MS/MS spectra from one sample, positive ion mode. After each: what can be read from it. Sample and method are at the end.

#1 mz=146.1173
(60.0812,45.9) "C3H10N+ (loss of C4H6O2)"
(84.0808,82.3) "C5H10N+ (loss of C2H6O2)"
(86.0965,9.3) "C5H12N+ (loss of C2H4O2)"
(87.0441,93.7) "C4H7O2+ (loss of C3H9N)"
(88.0474,2.9)
(90.0549,2.0)
(128.1069,6.0) "C7H14NO+ (loss of H2O)"
(130.0862,30.4) "C6H12NO2+ (loss of CH4)"
(146.1175,100.0) "precursor"
Assignment: Composition C7H16NO2+; not identified further. Estimated probability 1.00. RT 0.3 min.

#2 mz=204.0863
(60.0448,3.5)
(61.0289,2.7)
(84.0445,31.4) "C4H6NO+"
(85.0285,2.3)
(96.0443,9.2) "C5H6NO+"
(97.0284,3.8)
(98.0600,8.5) "C5H8NO+"
(109.0284,3.9)
(126.0550,53.4) "C6H8NO2+ (loss of C2H6O3)"
(127.0389,2.9)
(127.0583,2.1)
(138.0549,100.0) "C7H8NO2+ (loss of CH6O3)"
(139.0585,4.1)
(144.0655,27.8) "C6H10NO3+ (loss of C2H4O2)"
(168.0656,11.6) "C8H10NO3+ (loss of 2 H2O)"
(186.0761,5.7) "C8H12NO4+ (loss of H2O)"
(204.0862,5.6) "precursor"
Assignment: Composition C8H14NO5+; not identified further. Estimated probability 1.00. RT 0.2 min.

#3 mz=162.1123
(57.0339,0.8)
(60.0812,20.1) "C3H10N+"
(61.0288,1.2) "C2H5O2+"
(62.9820,0.9)
(73.0285,0.6)
(85.0284,7.7) "C4H5O2+ (loss of C3H11NO)"
(96.0443,1.3) "C5H6NO+ (loss of C2H10O2)"
(97.0282,0.7)
(102.0913,7.3) "C5H12NO+ (loss of C2H4O2)"
(103.0389,29.5) "C4H7O3+ (loss of C3H9N)"
(104.0423,0.8)
(133.0343,1.1)
(134.0355,0.8)
(162.1124,100.0) "precursor"
Assignment: Composition C7H16NO3+; not identified further. Estimated probability 1.00. RT 0.3 min.

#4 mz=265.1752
(84.0808,100.0) "C5H10N+"
(86.0964,96.5) "C5H12N+"
(103.1229,15.6) "C5H15N2+"
(122.0711,11.6)
(132.0765,10.4)
(164.1069,20.3) "C10H14NO+"
(181.1334,29.6) "C10H17N2O+ (loss of CH8O4)"
(182.0810,9.8)
(194.1174,9.3) "C11H16NO2+ (loss of H9NO3)"
(200.1279,24.5) "C10H18NO3+ (loss of CH7NO2)"
(212.1280,53.9) "C11H18NO3+ (loss of 2 H2O + NH3)"
(228.1229,15.4)
(229.1543,30.9) "C11H21N2O3+ (loss of 2 H2O)"
(230.1385,12.7) "C11H20NO4+ (loss of H2O + NH3)"
(246.1333,16.0)
(247.1648,20.6) "C11H23N2O4+ (loss of H2O)"
(248.1125,26.7)
(265.1753,50.9) "precursor"
Assignment: Likely formula C11H24N2O5 ([M+H]+, ion C11H25N2O5+). Class: Organooxygen compounds. Estimated probability 0.96. RT 0.4 min.
Possible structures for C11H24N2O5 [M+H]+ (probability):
  NCCCCCNCC(=O)C(O)C(O)C(O)CO (in silico): 0.13
  NCCCCCNC(C=O)C(O)C(O)C(O)CO (in silico): 0.03
  something else: 0.84

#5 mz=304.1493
(72.0810,19.0) "C4H10N+"
(74.0602,7.1) "C3H8NO+"
(84.0808,9.3) "C5H10N+"
(86.0964,100.0) "C5H12N+"
(118.0861,10.4) "C5H12NO2+"
(127.0501,8.5) "C5H7N2O2+"
(129.1021,15.8) "C6H13N2O+"
(143.1178,38.1) "C7H15N2O+"
(156.1382,12.8) "C9H18NO+"
(157.1331,29.3) "C8H17N2O+"
(159.0764,8.8) "C6H11N2O3+"
(185.1283,8.7) "C9H17N2O2+"
(187.1439,31.0) "C9H19N2O2+"
(188.0541,31.0)
(191.1023,6.8) "C7H15N2O4+"
(201.1231,27.2) "C9H17N2O3+"
(215.1389,8.5) "C10H19N2O3+ (loss of C2H3NO3)"
(273.0940,6.7)
Assignment: Likely formula C12H21N3O6 ([M+H]+, ion C12H22N3O6+). Estimated probability 0.95. RT 0.5 min.

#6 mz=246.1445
(70.0653,11.4) "C4H8N+"
(72.0809,77.0) "C4H10N+"
(83.0604,14.8) "C4H7N2+"
(84.0444,37.7) "C4H6NO+"
(84.0808,100.0) "C5H10N+"
(86.0964,80.6) "C5H12N+"
(116.0705,11.5) "C5H10NO2+"
(118.0861,40.3) "C5H12NO2+"
(129.1020,37.4) "C6H13N2O+"
(130.0861,10.6) "C6H12NO2+"
(131.0575,6.9)
(143.1177,23.4) "C7H15N2O+"
(147.1126,21.6) "C6H15N2O2+ (loss of C4H5NO2)"
(183.1125,81.2) "C9H15N2O2+ (loss of CH5NO2)"
(200.1274,25.7)
(228.1338,30.2) "C10H18N3O3+ (loss of H2O)"
(229.1177,39.6) "C10H17N2O4+ (loss of NH3)"
(229.1532,12.4)
Assignment: Likely formula C10H19N3O4 ([M+H]+, ion C10H20N3O4+). Class: Carboxylic acids and derivatives. Estimated probability 0.96. RT 0.4 min.

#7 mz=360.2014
(89.0596,37.2) "C4H9O2+"
(107.0701,3.4)
(120.0807,100.0)
(121.0840,3.7)
(131.0489,3.1)
(133.0858,19.5)
(149.0595,3.3)
(151.0963,3.3)
(166.0861,87.0) "C9H12NO2+"
(167.0897,3.6)
(177.1118,4.1) "C8H17O4+"
(195.1225,54.2) "C8H19O5+"
(196.1257,2.2)
Assignment: The ion is best explained as C17H30NO7+. RT 0.4 min.

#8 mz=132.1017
(68.0497,2.3)
(69.0702,2.5)
(70.0654,100.0) "C4H8N+ (loss of C2H6O2)"
(85.0840,2.2)
(86.0601,11.3) "C4H8NO+ (loss of C2H6O)"
(86.0965,34.6) "C5H12N+ (loss of CH2O2)"
(115.0866,6.9)
(116.0706,48.0) "C5H10NO2+ (loss of CH4)"
(132.1017,2.0) "precursor"
Assignment: Composition C6H14NO2+; not identified further. Estimated probability 1.00. RT 0.2 min.

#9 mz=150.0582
(56.0499,93.8) "C3H6N+ (loss of C2H6O2S)"
(61.0110,36.0) "C2H5S+ (loss of C3H7NO2)"
(74.0238,4.9) "C2H4NO2+ (loss of C3H8S)"
(74.0602,8.0) "C3H8NO+ (loss of C2H4OS)"
(82.0138,4.7)
(84.0444,3.2) "C4H6NO+ (loss of CH6OS)"
(86.9927,4.5)
(87.0263,12.4) "C4H7S+ (loss of CH5NO2)"
(89.0597,4.4)
(100.0242,11.5)
(102.0549,28.8) "C4H8NO2+ (loss of CH4S)"
(104.0527,100.0) "C4H10NS+ (loss of CH2O2)"
(105.0034,3.6)
(105.9628,7.3)
(110.0085,5.2)
(128.0191,21.3)
(133.0316,70.8) "C5H9O2S+ (loss of NH3)"
(150.0583,9.9) "precursor"
Assignment: [M+H]+ of Methionine (C5H11NO2S); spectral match. CSCCC(N)C(=O)O. RT 0.4 min.

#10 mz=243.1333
(69.0702,7.6) "C5H9+"
(70.0654,7.8) "C4H8N+"
(83.0604,6.9) "C4H7N2+"
(84.0444,71.3) "C4H6NO+"
(84.0808,13.1) "C5H10N+"
(86.0965,100.0) "C5H12N+"
(87.0441,7.0) "C4H7O2+"
(99.0439,6.1) "C5H7O2+"
(117.0545,10.3) "C5H9O3+"
(127.0501,45.5) "C5H7N2O2+"
(129.0657,33.4) "C5H9N2O2+"
(129.1020,5.4) "C6H13N2O+"
(132.1018,41.3) "C6H14NO2+"
(139.0515,11.3)
(161.0646,7.3)
(175.0963,5.3) "C8H15O4+ (loss of C3H4N2)"
(197.1282,76.7) "C10H17N2O2+ (loss of CH2O2)"
(243.1302,7.7)
Assignment: Composition C11H19N2O4+; not identified further. Estimated probability 1.00. RT 0.5 min.

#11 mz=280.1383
(72.0810,26.1) "C4H10N+"
(84.0808,9.8) "C5H10N+"
(85.0285,6.1) "C4H5O2+"
(99.0440,4.1)
(102.0913,7.3) "C5H12NO+"
(114.0913,4.3) "C6H12NO+"
(118.0862,20.4) "C5H12NO2+"
(127.0389,3.8)
(130.0862,19.7) "C6H12NO2+"
(150.0913,19.3) "C9H12NO+"
(196.0967,48.7) "C10H14NO3+ (loss of CH8O4)"
(198.1123,9.3) "C10H16NO3+ (loss of CH6O4)"
(216.1231,66.9) "C10H18NO4+ (loss of CH2O2 + H2O)"
(234.1334,17.0) "C10H20NO5+ (loss of CH2O2)"
(244.1177,57.3) "C11H18NO5+ (loss of 2 H2O)"
(262.1281,100.0) "C11H20NO6+ (loss of H2O)"
(263.1316,6.5)
(280.1385,6.1) "precursor"
Assignment: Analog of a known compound (CC(C)(C)C(N)C(=O)OCC(=O)C(O)C(O)C(O)CO); mass difference -14.0157, -CH2. Ion C11H22NO7+, neutral C11H21NO7. Suggests one CH2 fewer (demethylated form or lower homolog). Treat the relationship as a lead only. RT 0.4 min.

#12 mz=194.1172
(58.0655,17.1) "C3H8N+"
(70.0654,2.8) "C4H8N+"
(84.9597,3.2)
(89.0597,8.4)
(98.0599,17.7) "C5H8NO+ (loss of C6H8O)"
(98.0964,2.6) "C6H12N+ (loss of C5H4O2)"
(126.0548,3.4) "C6H8NO2+ (loss of C5H8)"
(135.0439,56.3) "C8H7O2+ (loss of C3H9N)"
(152.0705,3.2) "C8H10NO2+ (loss of C3H6)"
(153.0270,3.1)
(170.9730,2.6)
(171.0376,2.7)
(174.9846,2.7)
(176.1061,2.5) "C11H14NO+ (loss of H2O)"
(182.9364,2.7)
(184.9695,3.5)
(191.9410,6.0)
(194.1173,100.0) "precursor"
Assignment: Composition C11H16NO2+; not identified further. Estimated probability 0.99. RT 0.1 min.
Possible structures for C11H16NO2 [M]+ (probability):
  C[N+](C)(C)CC(=O)c1ccc(O)cc1 (in silico): 0.06
  (4-carboxyphenyl)methyl-trimethylazanium, C[N+](C)(C)Cc1ccc(C(=O)O)cc1: 0.04
  something else: 0.90

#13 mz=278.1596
(70.0653,9.4) "C4H8N+"
(86.0964,34.6) "C5H12N+"
(88.0392,12.8) "C3H6NO2+"
(116.0705,35.3) "C5H10NO2+"
(119.0015,9.0)
(136.0756,34.0) "C8H10NO+"
(140.1069,12.0) "C8H14NO+"
(145.0732,26.6)
(163.0276,33.9)
(189.0432,16.7)
(196.1330,13.5) "C11H18NO2+ (loss of CH6O4)"
(207.0538,33.7)
(214.1436,100.0) "C11H20NO3+ (loss of CH2O2 + H2O)"
(232.1546,24.7) "C11H22NO4+ (loss of CH2O2)"
(233.0694,70.0)
(242.1384,80.0) "C12H20NO4+ (loss of 2 H2O)"
(251.0798,36.5)
(260.1488,85.1) "C12H22NO5+ (loss of H2O)"
Assignment: Likely formula C12H23NO6 ([M+H]+, ion C12H24NO6+). Estimated probability 0.97. RT 0.4 min.

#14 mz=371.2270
(73.0286,7.1) "C3H5O2+"
(81.0699,3.3)
(87.0439,5.2) "C4H7O2+"
(89.0597,100.0) "C4H9O2+"
(95.0855,3.7)
(133.0858,58.9)
(177.1120,11.2) "C8H17O4+"
(327.2014,5.8) "C14H31O8+ (loss of C2H4O)"
(330.9219,6.5)
(348.9326,3.8)
Assignment: Best structure, with high confidence: Octaethylene glycol, OCCOCCOCCOCCOCCOCCOCCOCCO (C16H34O9, [M+H]+). Estimated probability 0.90. RT 0.2 min.
Possible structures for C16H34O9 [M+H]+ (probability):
  Octaethylene glycol, OCCOCCOCCOCCOCCOCCOCCOCCO: 0.90
  something else: 0.10

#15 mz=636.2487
(61.0288,4.2) "C2H5O2+"
(75.0442,20.1) "C3H7O2+"
(85.0284,8.7) "C4H5O2+"
(91.0389,4.7) "C3H7O3+"
(97.0283,9.7) "C5H5O2+"
(120.0807,25.3) "C8H10N+"
(127.0389,6.0) "C6H7O3+"
(132.0807,12.9) "C9H10N+"
(166.0862,26.1) "C9H12NO2+"
(178.0861,10.3) "C10H12NO2+"
(198.0910,10.2) "C13H12NO+"
(244.0965,46.7) "C14H14NO3+"
(246.1123,7.3) "C14H16NO3+"
(264.1225,25.3) "C14H18NO4+"
(292.1171,57.5) "C15H18NO5+"
(310.1275,100.0) "C15H20NO6+"
(311.1305,7.7)
(472.1811,30.7) "C21H30NO11+"
Assignment: Composition C27H42NO16+; not identified further. Class: Organooxygen compounds. Estimated probability 0.99. RT 0.5 min.

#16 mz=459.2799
(73.0287,17.0) "C3H5O2+"
(87.0441,4.5) "C4H7O2+"
(89.0597,100.0) "C4H9O2+"
(133.0857,60.5)
(224.9334,3.1)
Assignment: Best structure, with high confidence: decaethylene glycol, OCCOCCOCCOCCOCCOCCOCCOCCOCCOCCO (C20H42O11, [M+H]+). Class: Organooxygen compounds. Estimated probability 0.91. RT 0.2 min.
Possible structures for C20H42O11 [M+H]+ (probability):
  decaethylene glycol, OCCOCCOCCOCCOCCOCCOCCOCCOCCOCCO: 0.91
  something else: 0.09

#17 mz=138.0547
(65.0389,2.8)
(67.0546,6.5) "C5H7+ (loss of C2HNO2)"
(69.0338,32.8) "C4H5O+ (loss of C3H3NO)"
(82.0652,19.8) "C5H8N+ (loss of C2O2)"
(83.0492,2.9)
(84.0444,7.5) "C4H6NO+ (loss of C3H2O)"
(84.0808,9.5)
(95.0490,3.1)
(96.0444,100.0) "C5H6NO+ (loss of C2H2O)"
(97.0283,10.1) "C5H5O2+ (loss of C2H3N)"
(97.0474,3.0)
(110.0601,13.1) "C6H8NO+ (loss of CO)"
(120.0446,2.1)
(121.0644,11.9)
(138.0550,84.4) "precursor"
Assignment: Composition C7H8NO2+; not identified further. Possibly formed in the source. Estimated probability 1.00. RT 0.2 min.

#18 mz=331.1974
(70.0654,17.0) "C4H8N+"
(72.0810,20.5) "C4H10N+"
(84.0444,13.9) "C4H6NO+"
(86.0964,100.0) "C5H12N+"
(90.0549,26.4) "C3H8NO2+"
(116.0705,16.2) "C5H10NO2+"
(120.0807,64.7) "C8H10N+"
(130.0498,14.0) "C5H8NO3+"
(147.0763,19.3) "C5H11N2O3+"
(147.1126,15.2) "C6H15N2O2+"
(157.1333,29.4) "C8H17N2O+"
(166.0862,42.8) "C9H12NO2+"
(196.1443,21.1) "C10H18N3O+"
(197.1282,34.7) "C10H17N2O2+"
(215.1389,17.5) "C10H19N2O3+"
(246.1023,14.1)
(294.1229,16.8)
(312.1328,23.2)
Assignment: Likely formula C14H26N4O5 ([M+H]+, ion C14H27N4O5+). Estimated probability 0.94. RT 0.5 min.
Possible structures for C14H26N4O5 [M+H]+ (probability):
  Gln-Leu-Ala, CC(C)CC(NC(=O)C(N)CCC(N)=O)C(=O)NC(C)C(=O)O: 0.11
  Gln-Ile-Ala, CCC(C)C(NC(=O)C(N)CCC(N)=O)C(=O)NC(C)C(=O)O: 0.05
  something else: 0.84

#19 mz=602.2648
(75.0442,21.6) "C3H7O2+"
(85.0284,8.8) "C4H5O2+"
(86.0964,18.4) "C5H12N+"
(88.0393,7.3) "C3H6NO2+"
(91.0389,5.6) "C3H7O3+"
(97.0284,7.8) "C5H5O2+"
(127.0389,5.1) "C6H7O3+"
(132.1018,19.3) "C6H14NO2+"
(144.1017,6.1) "C7H14NO2+"
(164.1069,9.9) "C10H14NO+"
(210.1124,44.5) "C11H16NO3+"
(212.1279,8.6) "C11H18NO3+"
(230.1386,35.1) "C11H20NO4+"
(248.1490,8.4) "C11H22NO5+"
(258.1332,57.7) "C12H20NO5+"
(276.1436,100.0) "C12H22NO6+"
(277.1468,5.7)
(438.1968,32.8) "C18H32NO11+"
Assignment: Composition C24H44NO16+; not identified further. Estimated probability 0.92. RT 0.4 min.

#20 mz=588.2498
(57.0339,4.4) "C3H5O+"
(72.0810,11.4) "C4H10N+"
(75.0442,33.5) "C3H7O2+"
(85.0284,10.6) "C4H5O2+"
(91.0389,4.0)
(97.0284,5.5) "C5H5O2+"
(118.0861,16.2) "C5H12NO2+"
(127.0388,5.0) "C6H7O3+"
(129.0544,3.8)
(130.0861,9.8) "C6H12NO2+"
(196.0966,7.9) "C10H14NO3+"
(198.1124,4.7) "C10H16NO3+"
(216.1230,24.1) "C10H18NO4+"
(234.1334,8.6) "C10H20NO5+"
(244.1176,28.5) "C11H18NO5+"
(262.1280,100.0) "C11H20NO6+"
(263.1313,5.3)
(424.1811,17.2) "C17H30NO11+"
Assignment: Likely formula C23H41NO16 ([M+H]+, ion C23H42NO16+). Estimated probability 0.95. RT 0.4 min.

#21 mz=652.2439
(75.0442,36.8) "C3H7O2+"
(85.0284,16.4) "C4H5O2+"
(91.0389,6.0) "C3H7O3+"
(97.0283,8.0) "C5H5O2+"
(127.0386,8.5) "C6H7O3+"
(136.0755,14.6) "C8H10NO+"
(148.0755,14.6) "C9H10NO+"
(165.0546,17.1) "C9H9O3+"
(166.0861,6.4) "C9H12NO2+"
(182.0810,25.6) "C9H12NO3+"
(194.0808,9.4) "C10H12NO3+"
(260.0905,8.2)
(280.1174,20.2) "C14H18NO5+"
(297.0911,21.7) "C21H13O2+"
(308.1117,32.3) "C15H18NO6+"
(326.1228,100.0) "C15H20NO7+"
(327.1255,7.9)
(488.1758,17.1) "C21H30NO12+"
Assignment: Composition C27H42NO17+; not identified further. Estimated probability 0.99. RT 0.5 min.

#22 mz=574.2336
(57.0339,6.6) "C3H5O+"
(75.0443,45.6) "C3H7O2+"
(81.0336,7.3) "C5H5O+"
(84.0808,42.8) "C5H10N+"
(85.0284,13.8) "C4H5O2+"
(86.0965,20.1) "C5H12N+"
(97.0284,6.1) "C5H5O2+"
(98.0600,9.3) "C5H8NO+"
(103.1229,9.1)
(116.0705,8.3) "C5H10NO2+"
(164.1069,15.5) "C10H14NO+"
(181.1334,22.0)
(182.0810,13.9) "C9H12NO3+"
(194.0813,6.6) "C10H12NO3+"
(212.0918,7.1) "C10H14NO4+"
(230.1022,21.8) "C10H16NO5+"
(248.1126,100.0) "C10H18NO6+"
(410.1656,22.3) "C16H28NO11+"
Assignment: Composition C22H40NO16+; not identified further. Estimated probability 0.99. RT 0.4 min.

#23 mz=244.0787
(70.0654,4.9) "C4H8N+"
(84.0444,1.5) "C4H6NO+"
(84.0809,22.5) "C5H10N+"
(86.0966,2.6) "C5H12N+"
(101.1073,2.5)
(116.0706,5.4) "C5H10NO2+"
(124.0370,2.1) "C4H7NNaO2+"
(129.1022,3.6)
(143.0314,2.7) "C4H8NaO4+"
(147.1126,2.3)
(161.0292,1.4)
(203.0527,7.1) "C6H12NaO6+ (loss of C2H3N)"
(209.1288,1.4)
(226.0686,20.5) "C8H13NNaO5+ (loss of H2O)"
(226.1179,2.5)
(227.1032,2.2)
(227.1379,1.6)
(244.0790,100.0) "precursor"
Assignment: Likely formula C8H15NO6 ([M+Na]+, ion C8H15NNaO6+). Estimated probability 0.94. RT 0.3 min.
Possible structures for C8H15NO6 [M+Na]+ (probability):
  C=C(O)NC1C(O)OC(CO)C(O)C1O: 0.09
  N-Acetyl-D-Mannosamine, CC(=O)NC(C=O)C(O)C(O)C(O)CO: 0.04
  something else: 0.87

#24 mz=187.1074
(70.0654,22.1) "C4H8N+"
(72.0810,3.0)
(84.0808,2.1)
(86.0600,2.1)
(86.9927,2.5)
(100.0756,2.2)
(105.0032,5.8)
(116.0705,100.0) "C5H10NO2+ (loss of C3H5NO)"
(117.0739,3.3)
(126.0548,2.3)
(130.0861,2.7)
(142.1226,10.8)
(159.0138,3.1)
(177.0243,2.0)
(187.1075,9.3) "precursor"
Assignment: Likely formula C8H14N2O3 ([M+H]+, ion C8H15N2O3+). Estimated probability 0.98. RT 0.4 min.
Possible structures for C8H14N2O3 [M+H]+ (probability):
  Alanyl-proline, CC(N)C(=O)N1CCCC1C(=O)O: 0.41
  1-[2-(methylamino)acetyl]pyrrolidine-2-carboxylic acid, CNCC(=O)N1CCCC1C(=O)O: 0.13
  something else: 0.46

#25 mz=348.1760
(72.0810,7.0) "C4H10N+"
(74.0602,9.7) "C3H8NO+"
(84.0808,8.0) "C5H10N+"
(86.0965,65.1) "C5H12N+"
(88.0393,5.4) "C3H6NO2+"
(120.0655,10.3) "C4H10NO3+"
(129.1022,9.6) "C6H13N2O+"
(141.1021,9.0) "C7H13N2O+"
(148.0605,5.2) "C5H10NO4+"
(156.1019,8.0) "C8H14NO2+"
(173.1285,30.6) "C8H17N2O2+"
(183.1127,10.5) "C9H15N2O2+"
(187.1439,7.2) "C9H19N2O2+"
(201.1232,100.0) "C9H17N2O3+"
(202.1266,5.4)
(215.1392,5.4) "C10H19N2O3+"
(229.1180,12.3) "C10H17N2O4+"
(259.1149,19.3)
Assignment: Likely formula C14H25N3O7 ([M+H]+, ion C14H26N3O7+). Estimated probability 0.98. RT 0.5 min.

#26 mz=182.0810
(91.0541,7.9) "C7H7+ (loss of C2H5NO3)"
(95.0490,3.1) "C6H7O+ (loss of C3H5NO2)"
(119.0491,24.5) "C8H7O+ (loss of CH5NO2)"
(123.0439,39.6) "C7H7O2+ (loss of C2H5NO)"
(131.0188,2.5)
(136.0756,100.0) "C8H10NO+ (loss of CH2O2)"
(137.0791,5.1)
(147.0439,20.3) "C9H7O2+ (loss of H2O + NH3)"
(154.0348,3.7)
(165.0545,37.8) "C9H9O3+ (loss of NH3)"
(166.0578,2.2)
(182.0809,3.1) "precursor"
Assignment: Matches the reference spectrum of Tyrosine. Formula C9H11NO3, ion [M+H]+, structure NC(Cc1ccc(O)cc1)C(=O)O. RT 0.3 min.

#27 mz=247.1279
(70.0653,8.3) "C4H8N+"
(72.0810,68.9) "C4H10N+"
(83.0604,7.0) "C4H7N2+"
(84.0444,47.5) "C4H6NO+"
(84.0808,53.8) "C5H10N+"
(86.0964,66.4) "C5H12N+"
(99.0440,7.0) "C5H7O2+"
(102.0549,9.6) "C4H8NO2+"
(116.0705,10.7) "C5H10NO2+"
(118.0861,51.6) "C5H12NO2+"
(129.1021,19.8) "C6H13N2O+"
(143.1178,19.9) "C7H15N2O+"
(147.1127,10.7) "C6H15N2O2+"
(155.1177,6.8) "C8H15N2O+ (loss of C2H4O4)"
(183.1127,100.0) "C9H15N2O2+ (loss of CH2O2 + H2O)"
(200.1268,8.1)
(228.1362,13.5)
(229.1179,44.8) "C10H17N2O4+ (loss of H2O)"
Assignment: Composition C10H19N2O5+; not identified further. Estimated probability 1.00. RT 0.4 min.

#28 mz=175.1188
(56.9652,5.1)
(60.0560,45.3)
(70.0654,69.7) "C4H8N+"
(72.0810,100.0) "C4H10N+"
(84.0444,8.0)
(84.0808,5.9)
(84.9597,4.6)
(103.0239,8.2)
(112.0868,6.5) "C5H10N3+ (loss of CH5NO2)"
(116.0705,44.8) "C5H10NO2+ (loss of CH5N3)"
(118.0861,21.4)
(128.1068,7.1)
(129.1020,22.7)
(130.0863,6.7)
(130.0974,16.8) "C5H12N3O+ (loss of CH3NO)"
(147.0500,10.5)
(158.0923,14.1) "C6H12N3O2+ (loss of NH3)"
(175.1189,47.8) "precursor"
Assignment: Tentative: Arginine (C6H14N4O2, [M+H]+), N=C(N)NCCCC(N)C(=O)O, or a close isomer. RT 0.4 min.

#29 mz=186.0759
(55.9348,12.8)
(84.0444,37.9) "C4H6NO+"
(84.9597,20.4)
(90.9477,6.8)
(98.0600,12.7) "C5H8NO+ (loss of C3H4O3)"
(105.9347,8.0)
(123.9452,9.1)
(124.0393,12.3) "C6H6NO2+ (loss of C2H6O2)"
(126.0549,100.0) "C6H8NO2+ (loss of C2H4O2)"
(128.9507,8.7)
(140.1432,5.7)
(144.0654,27.3) "C6H10NO3+ (loss of C2H2O)"
(146.9612,6.0)
(163.9403,12.9)
(168.0654,8.9) "C8H10NO3+ (loss of H2O)"
(168.1381,5.5)
(181.9507,7.9)
(186.0760,10.4) "precursor"
Assignment: Composition C8H12NO4+; not identified further. Estimated probability 1.00. RT 0.1 min.
Possible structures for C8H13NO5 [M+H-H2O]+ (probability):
  CC(=O)NC1C2OCC(O2)C(O)C1O: 0.17
  something else: 0.83

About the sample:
Organism: Homo sapiens
Instrument: Q Exactive
Study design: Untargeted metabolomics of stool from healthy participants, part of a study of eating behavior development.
This injection: clinical group: healthy; material: stool; extract: ethanol-water (9:1); method: C18 RP-UHPLC, Q Exactive, positive mode
Title: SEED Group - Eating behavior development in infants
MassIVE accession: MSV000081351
